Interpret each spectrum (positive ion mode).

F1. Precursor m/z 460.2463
strong (>30%): 116.0711 [C5H10NO2+] 120.0814 [C8H10N+]
medium (5-30%): 70.0655 [C4H8N+] 86.0969 [C5H12N+]
weak (<5%): 81.0701 85.0288 93.0702 95.0858 103.0548 126.0222 170.1179 263.1408 460.2510 [C24H34N3O6+ precursor]
ID: Composition C24H34N3O6+; not identified further. Class: Carboxylic acids and derivatives. Retention time: 347 s.

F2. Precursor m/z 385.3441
strong (>30%): 72.0811 [C4H10N+] 350.3062 [C22H40NO2+] 367.3332 [C22H43N2O2+] 385.3435 [C22H45N2O3+ precursor]
medium (5-30%): 55.0547 [C4H7+] 67.0546 [C5H7+] 69.0703 [C5H9+] 79.0546 [C6H7+] 81.0702 [C6H9+] 83.0858 [C6H11+] 85.0287 [C4H5O2+] 93.0702 [C7H9+] 95.0859 [C7H11+] 121.1018 [C9H13+]
ID: C22H45N2O3+; most likely C22H44N2O3 as [M+H]+. No structure assigned. Retention time: 348 s.

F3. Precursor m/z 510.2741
strong (>30%): 107.0607 [C6H7N2+] 116.0711 [C5H10NO2+] 120.0814 [C8H10N+] 152.0825 [C7H10N3O+] 153.0664 [C7H9N2O2+] 220.1453 [C12H18N3O+] 248.1405 [C13H18N3O2+] 263.1405 [C14H19N2O3+]
medium (5-30%): 69.0703 [C5H9+] 70.0655 [C4H8N+] 81.0702 [C6H9+] 105.0704 [C8H9+] 125.0715 [C6H9N2O+] 202.1342 [C12H16N3+]
ID: C27H36N5O5+; most likely C27H35N5O5 as [M+H]+. No structure assigned. Class: Carboxylic acids and derivatives. Retention time: 349 s.

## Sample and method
Species: Mus musculus
MS platform: Q Exactive
Sample metadata: material: feces; strain: C57BL/6J; method: Q Exactive
Project: Hyperglycemic Gut Antibiotic Resilience
Accession: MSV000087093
